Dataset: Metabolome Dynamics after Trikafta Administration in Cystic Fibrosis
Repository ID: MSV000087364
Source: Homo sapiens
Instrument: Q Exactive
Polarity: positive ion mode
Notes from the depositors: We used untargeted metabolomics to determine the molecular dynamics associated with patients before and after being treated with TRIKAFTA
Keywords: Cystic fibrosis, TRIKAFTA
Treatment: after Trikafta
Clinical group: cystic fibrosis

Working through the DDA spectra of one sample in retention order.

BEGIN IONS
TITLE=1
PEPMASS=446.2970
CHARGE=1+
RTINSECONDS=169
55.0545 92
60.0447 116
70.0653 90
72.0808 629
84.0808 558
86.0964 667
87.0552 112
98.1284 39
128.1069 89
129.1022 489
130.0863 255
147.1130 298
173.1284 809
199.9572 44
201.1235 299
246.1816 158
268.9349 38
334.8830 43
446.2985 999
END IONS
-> Likely formula C20H39N5O6 ([M+H]+, ion C20H40N5O6+). Class: Polypeptides. (p = 1.00).
Peak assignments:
- m/z 55.0545 C4H7+
- m/z 60.0447 C2H6NO+
- m/z 70.0653 C4H8N+
- m/z 72.0808 C4H10N+
- m/z 84.0808 C5H10N+
- m/z 86.0964 C5H12N+
- m/z 87.0552 C3H7N2O+
- m/z 128.1069 C7H14NO+
- m/z 129.1022 C6H13N2O+
- m/z 130.0863 C6H12NO2+
- m/z 147.1130 C6H15N2O2+
- m/z 173.1284 C8H17N2O2+
- m/z 201.1235 C9H17N2O3+
- m/z 246.1816 C11H24N3O3+
- m/z 446.2985 precursor
Ranked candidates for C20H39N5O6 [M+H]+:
- CC(C)CC(NC(=O)C(N)CO)C(=O)NC(C(=O)NC(CCCCN)C(=O)O)C(C)C (in silico) 0.14
- CCC(C)C(NC(=O)C(N)CO)C(=O)NC(C(=O)NC(CCCCN)C(=O)O)C(C)C (in silico) 0.06
- not listed 0.80

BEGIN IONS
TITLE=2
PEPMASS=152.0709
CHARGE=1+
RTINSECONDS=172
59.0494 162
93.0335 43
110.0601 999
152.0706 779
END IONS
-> C8H9NO2, seen as [M+H]+. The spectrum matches Acetaminophen, CC(=O)Nc1ccc(O)cc1 (MSI level 2). Alternative with the same formula: 3-Acetamidophenol (CC(=O)Nc1cccc(O)c1).
Peak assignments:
- m/z 93.0335 C6H5O+
- m/z 110.0601 C6H8NO+
- m/z 152.0706 precursor

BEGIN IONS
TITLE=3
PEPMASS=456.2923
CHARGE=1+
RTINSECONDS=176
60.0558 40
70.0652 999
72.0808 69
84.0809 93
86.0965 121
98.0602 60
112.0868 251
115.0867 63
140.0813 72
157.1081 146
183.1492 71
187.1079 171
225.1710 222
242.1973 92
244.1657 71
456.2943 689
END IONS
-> The ion is C20H38N7O5+. Class: Polypeptides. (p = 0.95).
Peak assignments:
- m/z 70.0652 C4H8N+
- m/z 72.0808 C4H10N+
- m/z 84.0809 C5H10N+
- m/z 86.0965 C5H12N+
- m/z 98.0602 C5H8NO+
- m/z 112.0868 C5H10N3+
- m/z 115.0867 C5H11N2O+
- m/z 140.0813 C6H10N3O+
- m/z 157.1081 C6H13N4O+
- m/z 183.1492 C10H19N2O+
- m/z 187.1079 C8H15N2O3+
- m/z 225.1710 C11H21N4O+
- m/z 242.1973 C11H24N5O+
- m/z 244.1657 C11H22N3O3+
- m/z 456.2943 precursor

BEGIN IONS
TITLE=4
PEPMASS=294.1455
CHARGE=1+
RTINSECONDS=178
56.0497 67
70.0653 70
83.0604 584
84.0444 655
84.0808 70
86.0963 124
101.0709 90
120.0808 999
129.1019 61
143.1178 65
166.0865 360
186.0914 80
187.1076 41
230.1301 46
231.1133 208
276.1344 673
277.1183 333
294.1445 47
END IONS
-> The ion is C14H20N3O4+. Class: Carboxylic acids and derivatives. (p = 1.00).
Peak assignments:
- m/z 56.0497 C3H6N+
- m/z 70.0653 C4H8N+
- m/z 83.0604 C4H7N2+
- m/z 84.0444 C4H6NO+
- m/z 84.0808 C5H10N+
- m/z 86.0963 C5H12N+
- m/z 101.0709 C4H9N2O+
- m/z 120.0808 C8H10N+
- m/z 129.1019 C6H13N2O+
- m/z 143.1178 C7H15N2O+
- m/z 166.0865 C9H12NO2+
- m/z 186.0914 C12H12NO+
- m/z 187.1076 C8H15N2O3+
- m/z 231.1133 C13H15N2O2+
- m/z 276.1344 C14H18N3O3+
- m/z 277.1183 C14H17N2O4+
- m/z 294.1445 precursor

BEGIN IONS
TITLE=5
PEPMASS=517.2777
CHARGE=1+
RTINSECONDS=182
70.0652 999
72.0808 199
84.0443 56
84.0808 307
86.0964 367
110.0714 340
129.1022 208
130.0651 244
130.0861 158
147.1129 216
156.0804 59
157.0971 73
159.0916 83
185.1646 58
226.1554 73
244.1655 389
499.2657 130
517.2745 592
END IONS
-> Likely formula C25H36N6O6 ([M+H]+, ion C25H37N6O6+). Class: Polypeptides. (p = 0.98).
Peak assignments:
- m/z 70.0652 C4H8N+
- m/z 72.0808 C4H10N+
- m/z 84.0443 C4H6NO+
- m/z 84.0808 C5H10N+
- m/z 86.0964 C5H12N+
- m/z 110.0714 C5H8N3+
- m/z 129.1022 C6H13N2O+
- m/z 130.0651 C9H8N+
- m/z 130.0861 C6H12NO2+
- m/z 147.1129 C6H15N2O2+
- m/z 156.0804 C11H10N+
- m/z 157.0971 C7H13N2O2+
- m/z 159.0916 C10H11N2+
- m/z 185.1646 C10H21N2O+
- m/z 226.1554 C11H20N3O2+
- m/z 244.1655 C11H22N3O3+
- m/z 499.2657 C25H35N6O5+
- m/z 517.2745 precursor
Ranked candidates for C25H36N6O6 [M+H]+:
- NCCCCC(NC(=O)C1CCCN1C(=O)C(CO)NC(=O)C(N)Cc1c[nH]c2ccccc12)C(=O)O (in silico) 0.20
- not listed 0.80

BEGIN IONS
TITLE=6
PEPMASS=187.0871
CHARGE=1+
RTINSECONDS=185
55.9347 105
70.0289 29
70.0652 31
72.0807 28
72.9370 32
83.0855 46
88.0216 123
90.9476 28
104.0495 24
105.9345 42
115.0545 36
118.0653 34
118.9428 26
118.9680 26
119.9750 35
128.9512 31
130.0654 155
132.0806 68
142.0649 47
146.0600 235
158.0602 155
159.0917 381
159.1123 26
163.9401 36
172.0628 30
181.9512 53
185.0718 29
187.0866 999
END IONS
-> The ion is C11H11N2O+. (p = 0.96).
Peak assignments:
- m/z 70.0289 C3H4NO+
- m/z 104.0495 C7H6N+
- m/z 115.0545 C9H7+
- m/z 118.0653 C8H8N+
- m/z 130.0654 C9H8N+
- m/z 132.0806 C9H10N+
- m/z 142.0649 C10H8N+
- m/z 146.0600 C9H8NO+
- m/z 158.0602 C10H8NO+
- m/z 159.0917 C10H11N2+
- m/z 187.0866 precursor

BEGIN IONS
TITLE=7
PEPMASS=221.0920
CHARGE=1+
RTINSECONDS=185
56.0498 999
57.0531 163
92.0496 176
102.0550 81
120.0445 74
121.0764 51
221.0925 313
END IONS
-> Likely formula C11H12N2O3 ([M+H]+, ion C11H13N2O3+). (p = 0.88).
Peak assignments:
- m/z 56.0498 C3H6N+
- m/z 92.0496 C6H6N+
- m/z 102.0550 C4H8NO2+
- m/z 120.0445 C7H6NO+
- m/z 121.0764 C7H9N2+
- m/z 221.0925 precursor

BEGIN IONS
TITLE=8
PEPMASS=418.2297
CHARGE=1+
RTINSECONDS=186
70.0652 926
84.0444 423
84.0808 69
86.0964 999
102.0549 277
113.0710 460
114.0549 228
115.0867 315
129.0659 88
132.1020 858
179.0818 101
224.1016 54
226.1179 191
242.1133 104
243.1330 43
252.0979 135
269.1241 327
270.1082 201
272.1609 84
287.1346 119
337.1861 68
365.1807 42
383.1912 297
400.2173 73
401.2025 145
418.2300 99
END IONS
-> Likely formula C17H31N5O7 ([M+H]+, ion C17H32N5O7+). Class: Carboxylic acids and derivatives. (p = 1.00).
Peak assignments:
- m/z 70.0652 C4H8N+
- m/z 84.0444 C4H6NO+
- m/z 84.0808 C5H10N+
- m/z 86.0964 C5H12N+
- m/z 102.0549 C4H8NO2+
- m/z 113.0710 C5H9N2O+
- m/z 114.0549 C5H8NO2+
- m/z 115.0867 C5H11N2O+
- m/z 129.0659 C5H9N2O2+
- m/z 132.1020 C6H14NO2+
- m/z 179.0818 C9H11N2O2+
- m/z 226.1179 C10H16N3O3+
- m/z 242.1133 C10H16N3O4+
- m/z 269.1241 C11H17N4O4+
- m/z 270.1082 C11H16N3O5+
- m/z 272.1609 C12H22N3O4+
- m/z 287.1346 C11H19N4O5+
- m/z 337.1861 C16H25N4O4+
- m/z 365.1807 C17H25N4O5+
- m/z 383.1912 C17H27N4O6+
- m/z 401.2025 C17H29N4O7+
- m/z 418.2300 precursor

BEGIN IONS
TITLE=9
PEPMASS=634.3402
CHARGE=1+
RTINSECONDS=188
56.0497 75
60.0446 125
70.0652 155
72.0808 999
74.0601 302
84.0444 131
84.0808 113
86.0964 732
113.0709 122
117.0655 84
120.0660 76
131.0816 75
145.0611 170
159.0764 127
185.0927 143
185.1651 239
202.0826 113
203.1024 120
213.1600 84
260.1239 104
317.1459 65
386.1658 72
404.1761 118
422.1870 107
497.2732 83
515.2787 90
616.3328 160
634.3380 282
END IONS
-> Likely formula C26H47N7O11 ([M+H]+, ion C26H48N7O11+). Class: Polypeptides. (p = 0.99).
Peak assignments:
- m/z 56.0497 C3H6N+
- m/z 60.0446 C2H6NO+
- m/z 70.0652 C4H8N+
- m/z 72.0808 C4H10N+
- m/z 74.0601 C3H8NO+
- m/z 84.0444 C4H6NO+
- m/z 84.0808 C5H10N+
- m/z 86.0964 C5H12N+
- m/z 113.0709 C5H9N2O+
- m/z 117.0655 C4H9N2O2+
- m/z 120.0660 C4H10NO3+
- m/z 131.0816 C5H11N2O2+
- m/z 145.0611 C5H9N2O3+
- m/z 159.0764 C6H11N2O3+
- m/z 185.0927 C8H13N2O3+
- m/z 185.1651 C10H21N2O+
- m/z 202.0826 C7H12N3O4+
- m/z 203.1024 C8H15N2O4+
- m/z 213.1600 C11H21N2O2+
- m/z 260.1239 C10H18N3O5+
- m/z 317.1459 C12H21N4O6+
- m/z 422.1870 C15H28N5O9+
- m/z 634.3380 precursor

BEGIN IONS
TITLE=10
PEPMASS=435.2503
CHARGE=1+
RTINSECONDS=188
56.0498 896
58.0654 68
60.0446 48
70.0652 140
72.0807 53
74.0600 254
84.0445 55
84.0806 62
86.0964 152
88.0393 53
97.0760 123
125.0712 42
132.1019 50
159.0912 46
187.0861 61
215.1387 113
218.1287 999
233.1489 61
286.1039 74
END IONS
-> The ion is C24H31N6O2+. Class: Azoles. (p = 1.00).
Peak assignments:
- m/z 56.0498 C3H6N+
- m/z 58.0654 C3H8N+
- m/z 60.0446 C2H6NO+
- m/z 70.0652 C4H8N+
- m/z 72.0807 C4H10N+
- m/z 74.0600 C3H8NO+
- m/z 84.0445 C4H6NO+
- m/z 84.0806 C5H10N+
- m/z 86.0964 C5H12N+
- m/z 88.0393 C3H6NO2+
- m/z 97.0760 C5H9N2+
- m/z 125.0712 C6H9N2O+
- m/z 132.1019 C6H14NO2+
- m/z 159.0912 C10H11N2+
- m/z 187.0861 C11H11N2O+
- m/z 218.1287 C12H16N3O+

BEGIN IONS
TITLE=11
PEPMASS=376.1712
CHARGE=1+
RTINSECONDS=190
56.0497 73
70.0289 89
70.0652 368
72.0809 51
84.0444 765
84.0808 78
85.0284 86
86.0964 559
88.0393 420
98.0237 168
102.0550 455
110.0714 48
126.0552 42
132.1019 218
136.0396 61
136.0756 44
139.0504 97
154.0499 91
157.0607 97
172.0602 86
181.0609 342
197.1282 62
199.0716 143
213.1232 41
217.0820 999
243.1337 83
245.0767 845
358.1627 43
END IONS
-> Likely formula C15H25N3O8 ([M+H]+, ion C15H26N3O8+). Class: Polypeptides. (p = 0.98).
Peak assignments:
- m/z 56.0497 C3H6N+
- m/z 70.0289 C3H4NO+
- m/z 70.0652 C4H8N+
- m/z 72.0809 C4H10N+
- m/z 84.0444 C4H6NO+
- m/z 84.0808 C5H10N+
- m/z 85.0284 C4H5O2+
- m/z 86.0964 C5H12N+
- m/z 88.0393 C3H6NO2+
- m/z 98.0237 C4H4NO2+
- m/z 102.0550 C4H8NO2+
- m/z 110.0714 C5H8N3+
- m/z 126.0552 C6H8NO2+
- m/z 132.1019 C6H14NO2+
- m/z 136.0396 C7H6NO2+
- m/z 136.0756 C8H10NO+
- m/z 139.0504 C6H7N2O2+
- m/z 154.0499 C7H8NO3+
- m/z 157.0607 C6H9N2O3+
- m/z 172.0602 C7H10NO4+
- m/z 181.0609 C8H9N2O3+
- m/z 197.1282 C10H17N2O2+
- m/z 199.0716 C8H11N2O4+
- m/z 213.1232 C10H17N2O3+
- m/z 217.0820 C8H13N2O5+
- m/z 243.1337 C11H19N2O4+
- m/z 245.0767 C9H13N2O6+
Ranked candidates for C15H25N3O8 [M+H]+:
- Asp-Glu-Leu, CC(C)CC(NC(=O)C(CCC(=O)O)NC(=O)C(N)CC(=O)O)C(=O)O 0.10
- Asp-Glu-Ile, CCC(C)C(NC(=O)C(CCC(=O)O)NC(=O)C(N)CC(=O)O)C(=O)O 0.07
- Glu-Asp-Ile, CCC(C)C(NC(=O)C(CC(=O)O)NC(=O)C(N)CCC(=O)O)C(=O)O 0.04
- not listed 0.79

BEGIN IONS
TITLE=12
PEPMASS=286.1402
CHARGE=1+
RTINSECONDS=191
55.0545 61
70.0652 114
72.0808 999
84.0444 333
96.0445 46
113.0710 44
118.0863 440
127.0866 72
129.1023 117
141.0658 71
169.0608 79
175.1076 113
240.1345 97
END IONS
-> Likely formula C12H19N3O5 ([M+H]+, ion C12H20N3O5+). (p = 0.92).
Peak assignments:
- m/z 55.0545 C4H7+
- m/z 70.0652 C4H8N+
- m/z 72.0808 C4H10N+
- m/z 84.0444 C4H6NO+
- m/z 96.0445 C5H6NO+
- m/z 113.0710 C5H9N2O+
- m/z 118.0863 C5H12NO2+
- m/z 127.0866 C6H11N2O+
- m/z 129.1023 C6H13N2O+
- m/z 141.0658 C6H9N2O2+
- m/z 169.0608 C7H9N2O3+
- m/z 175.1076 C7H15N2O3+
- m/z 240.1345 C11H18N3O3+
Ranked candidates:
- CC(C)C(NC(=O)CNC(=O)C1CCC(=O)N1)C(=O)O as [M+H]+ (in silico) 0.19
- Glu-Gly-Val, CC(C)C(NC(=O)CNC(=O)C(N)CCC(=O)O)C(=O)O as [M+H-H2O]+ 0.05
- not listed 0.76

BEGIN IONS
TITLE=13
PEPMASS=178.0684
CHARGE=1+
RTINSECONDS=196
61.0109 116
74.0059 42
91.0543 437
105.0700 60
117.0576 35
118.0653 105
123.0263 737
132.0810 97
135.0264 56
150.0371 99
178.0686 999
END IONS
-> The ion is C10H12NS+. (p = 0.95).
Peak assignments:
- m/z 61.0109 C2H5S+
- m/z 74.0059 C2H4NS+
- m/z 91.0543 C7H7+
- m/z 105.0700 C8H9+
- m/z 118.0653 C8H8N+
- m/z 123.0263 C7H7S+
- m/z 132.0810 C9H10N+
- m/z 135.0264 C8H7S+
- m/z 150.0371 C8H8NS+
- m/z 178.0686 precursor

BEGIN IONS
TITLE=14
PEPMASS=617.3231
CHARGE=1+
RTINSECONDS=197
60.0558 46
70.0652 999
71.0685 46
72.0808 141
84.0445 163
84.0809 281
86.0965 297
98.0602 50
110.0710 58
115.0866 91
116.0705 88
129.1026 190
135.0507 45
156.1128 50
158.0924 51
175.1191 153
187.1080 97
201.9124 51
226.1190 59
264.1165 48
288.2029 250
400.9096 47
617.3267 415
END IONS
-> Likely formula C25H44N8O10 ([M+H]+, ion C25H45N8O10+). Class: Polypeptides. (p = 0.94).
Peak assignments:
- m/z 70.0652 C4H8N+
- m/z 72.0808 C4H10N+
- m/z 84.0445 C4H6NO+
- m/z 84.0809 C5H10N+
- m/z 86.0965 C5H12N+
- m/z 98.0602 C5H8NO+
- m/z 110.0710 C5H8N3+
- m/z 115.0866 C5H11N2O+
- m/z 116.0705 C5H10NO2+
- m/z 129.1026 C6H13N2O+
- m/z 156.1128 C7H14N3O+
- m/z 158.0924 C6H12N3O2+
- m/z 175.1191 C6H15N4O2+
- m/z 187.1080 C8H15N2O3+
- m/z 226.1190 C10H16N3O3+
- m/z 288.2029 C12H26N5O3+
- m/z 617.3267 precursor

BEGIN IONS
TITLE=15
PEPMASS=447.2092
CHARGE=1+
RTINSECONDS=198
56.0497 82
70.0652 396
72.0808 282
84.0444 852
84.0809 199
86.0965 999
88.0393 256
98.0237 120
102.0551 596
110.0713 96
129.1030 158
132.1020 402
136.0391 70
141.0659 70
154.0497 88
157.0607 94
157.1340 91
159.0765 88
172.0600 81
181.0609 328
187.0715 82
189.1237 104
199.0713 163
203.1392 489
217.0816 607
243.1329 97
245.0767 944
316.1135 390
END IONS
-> Likely formula C18H30N4O9 ([M+H]+, ion C18H31N4O9+). Class: Polypeptides. (p = 1.00).
Peak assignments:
- m/z 56.0497 C3H6N+
- m/z 70.0652 C4H8N+
- m/z 72.0808 C4H10N+
- m/z 84.0444 C4H6NO+
- m/z 84.0809 C5H10N+
- m/z 86.0965 C5H12N+
- m/z 88.0393 C3H6NO2+
- m/z 98.0237 C4H4NO2+
- m/z 102.0551 C4H8NO2+
- m/z 110.0713 C5H8N3+
- m/z 129.1030 C6H13N2O+
- m/z 132.1020 C6H14NO2+
- m/z 136.0391 C7H6NO2+
- m/z 141.0659 C6H9N2O2+
- m/z 154.0497 C7H8NO3+
- m/z 157.0607 C6H9N2O3+
- m/z 157.1340 C8H17N2O+
- m/z 159.0765 C6H11N2O3+
- m/z 172.0600 C7H10NO4+
- m/z 181.0609 C8H9N2O3+
- m/z 187.0715 C7H11N2O4+
- m/z 189.1237 C8H17N2O3+
- m/z 199.0713 C8H11N2O4+
- m/z 203.1392 C9H19N2O3+
- m/z 217.0816 C8H13N2O5+
- m/z 245.0767 C9H13N2O6+
- m/z 316.1135 C12H18N3O7+

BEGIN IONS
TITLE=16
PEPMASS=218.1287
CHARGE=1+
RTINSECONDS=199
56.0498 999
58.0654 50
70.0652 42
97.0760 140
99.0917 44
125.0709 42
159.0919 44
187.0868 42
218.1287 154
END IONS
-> C12H15N3O, seen as [M+H]+. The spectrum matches Noramidopyrine, c1(=O)c(NC)c(C)n(C)n1-c1ccccc1 (MSI level 2).
Peak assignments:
- m/z 56.0498 C3H6N+
- m/z 58.0654 C3H8N+
- m/z 70.0652 C4H8N+
- m/z 97.0760 C5H9N2+
- m/z 159.0919 C10H11N2+
- m/z 218.1287 precursor

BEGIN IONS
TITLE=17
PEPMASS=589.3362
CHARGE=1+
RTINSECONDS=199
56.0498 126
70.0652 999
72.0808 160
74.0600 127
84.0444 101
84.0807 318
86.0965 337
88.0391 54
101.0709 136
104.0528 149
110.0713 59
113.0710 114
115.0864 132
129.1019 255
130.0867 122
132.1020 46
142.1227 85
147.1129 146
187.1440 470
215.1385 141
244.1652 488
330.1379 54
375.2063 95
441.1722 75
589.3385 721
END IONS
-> Likely formula C26H48N6O7S ([M+H]+, ion C26H49N6O7S+). Class: Polypeptides. (p = 0.97).
Peak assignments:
- m/z 56.0498 C3H6N+
- m/z 70.0652 C4H8N+
- m/z 72.0808 C4H10N+
- m/z 74.0600 C3H8NO+
- m/z 84.0444 C4H6NO+
- m/z 84.0807 C5H10N+
- m/z 86.0965 C5H12N+
- m/z 88.0391 C3H6NO2+
- m/z 101.0709 C4H9N2O+
- m/z 104.0528 C4H10NS+
- m/z 110.0713 C5H8N3+
- m/z 113.0710 C5H9N2O+
- m/z 115.0864 C5H11N2O+
- m/z 129.1019 C6H13N2O+
- m/z 130.0867 C6H12NO2+
- m/z 132.1020 C6H14NO2+
- m/z 142.1227 C8H16NO+
- m/z 147.1129 C6H15N2O2+
- m/z 187.1440 C9H19N2O2+
- m/z 215.1385 C10H19N2O3+
- m/z 244.1652 C11H22N3O3+
- m/z 330.1379 C15H24NO5S+
- m/z 375.2063 C16H31N4O4S+
- m/z 589.3385 precursor

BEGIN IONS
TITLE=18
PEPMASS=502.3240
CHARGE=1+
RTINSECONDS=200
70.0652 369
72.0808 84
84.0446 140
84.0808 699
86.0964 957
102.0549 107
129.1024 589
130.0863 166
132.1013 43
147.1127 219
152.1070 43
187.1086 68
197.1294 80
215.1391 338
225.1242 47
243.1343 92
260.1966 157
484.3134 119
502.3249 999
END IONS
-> Likely formula C23H43N5O7 ([M+H]+, ion C23H44N5O7+). Class: Polypeptides. (p = 0.98).
Peak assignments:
- m/z 70.0652 C4H8N+
- m/z 72.0808 C4H10N+
- m/z 84.0446 C4H6NO+
- m/z 84.0808 C5H10N+
- m/z 86.0964 C5H12N+
- m/z 102.0549 C4H8NO2+
- m/z 129.1024 C6H13N2O+
- m/z 130.0863 C6H12NO2+
- m/z 132.1013 C6H14NO2+
- m/z 147.1127 C6H15N2O2+
- m/z 152.1070 C9H14NO+
- m/z 187.1086 C8H15N2O3+
- m/z 197.1294 C10H17N2O2+
- m/z 215.1391 C10H19N2O3+
- m/z 225.1242 C11H17N2O3+
- m/z 243.1343 C11H19N2O4+
- m/z 260.1966 C12H26N3O3+
- m/z 484.3134 C23H42N5O6+
- m/z 502.3249 precursor

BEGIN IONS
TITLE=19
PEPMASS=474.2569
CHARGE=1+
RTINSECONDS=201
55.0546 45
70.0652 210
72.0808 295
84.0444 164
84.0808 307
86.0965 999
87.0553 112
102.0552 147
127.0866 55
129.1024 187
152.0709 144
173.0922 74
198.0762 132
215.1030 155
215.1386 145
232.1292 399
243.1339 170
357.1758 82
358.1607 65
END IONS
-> Likely formula C20H35N5O8 ([M+H]+, ion C20H36N5O8+). (p = 0.91).
Peak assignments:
- m/z 55.0546 C4H7+
- m/z 70.0652 C4H8N+
- m/z 72.0808 C4H10N+
- m/z 84.0444 C4H6NO+
- m/z 84.0808 C5H10N+
- m/z 86.0965 C5H12N+
- m/z 87.0553 C3H7N2O+
- m/z 102.0552 C4H8NO2+
- m/z 127.0866 C6H11N2O+
- m/z 129.1024 C6H13N2O+
- m/z 152.0709 C8H10NO2+
- m/z 173.0922 C7H13N2O3+
- m/z 198.0762 C9H12NO4+
- m/z 215.1030 C9H15N2O4+
- m/z 215.1386 C10H19N2O3+
- m/z 232.1292 C9H18N3O4+
- m/z 243.1339 C11H19N2O4+
- m/z 357.1758 C15H25N4O6+
- m/z 358.1607 C15H24N3O7+
Ranked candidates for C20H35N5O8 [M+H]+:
- CC(C)CC(N)C(=O)NC(CCC(=O)O)C(=O)NC(CC(N)=O)C(=O)NC(C(=O)O)C(C)C (in silico) 0.12
- not listed 0.88

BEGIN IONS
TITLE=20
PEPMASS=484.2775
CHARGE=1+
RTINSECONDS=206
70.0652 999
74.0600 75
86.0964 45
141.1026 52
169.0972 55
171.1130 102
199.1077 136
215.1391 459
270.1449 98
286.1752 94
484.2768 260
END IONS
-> Likely formula C22H37N5O7 ([M+H]+, ion C22H38N5O7+). (p = 0.97).
Peak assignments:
- m/z 70.0652 C4H8N+
- m/z 74.0600 C3H8NO+
- m/z 86.0964 C5H12N+
- m/z 141.1026 C7H13N2O+
- m/z 169.0972 C8H13N2O2+
- m/z 171.1130 C8H15N2O2+
- m/z 199.1077 C9H15N2O3+
- m/z 215.1391 C10H19N2O3+
- m/z 270.1449 C12H20N3O4+
- m/z 286.1752 C13H24N3O4+
- m/z 484.2768 precursor
Ranked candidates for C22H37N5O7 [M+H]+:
- CC(NC(=O)C1CCCN1C(=O)C(N)C(C)O)C(=O)N1CCCC1C(=O)NC(C(=O)O)C(C)C (in silico) 0.22
- not listed 0.78

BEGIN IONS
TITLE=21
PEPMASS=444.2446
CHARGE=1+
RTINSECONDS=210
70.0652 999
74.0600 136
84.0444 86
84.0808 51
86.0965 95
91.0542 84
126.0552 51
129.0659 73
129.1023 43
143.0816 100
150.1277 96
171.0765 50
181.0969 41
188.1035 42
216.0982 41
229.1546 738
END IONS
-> Likely formula C19H33N5O7 ([M+H]+, ion C19H34N5O7+). (p = 0.99).
Peak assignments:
- m/z 70.0652 C4H8N+
- m/z 74.0600 C3H8NO+
- m/z 84.0444 C4H6NO+
- m/z 84.0808 C5H10N+
- m/z 86.0965 C5H12N+
- m/z 91.0542 C7H7+
- m/z 126.0552 C6H8NO2+
- m/z 129.0659 C5H9N2O2+
- m/z 129.1023 C6H13N2O+
- m/z 143.0816 C6H11N2O2+
- m/z 150.1277 C10H16N+
- m/z 171.0765 C7H11N2O3+
- m/z 181.0969 C9H13N2O2+
- m/z 188.1035 C7H14N3O3+
- m/z 216.0982 C8H14N3O4+
- m/z 229.1546 C11H21N2O3+

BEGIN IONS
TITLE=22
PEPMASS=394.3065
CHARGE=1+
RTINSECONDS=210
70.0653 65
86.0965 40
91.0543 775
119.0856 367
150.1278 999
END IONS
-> Formula only (level 4): C22H39N3O3, [M+H]+.
Peak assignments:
- m/z 70.0653 C4H8N+
- m/z 86.0965 C5H12N+
- m/z 91.0543 C7H7+
- m/z 119.0856 C9H11+
- m/z 150.1278 C10H16N+
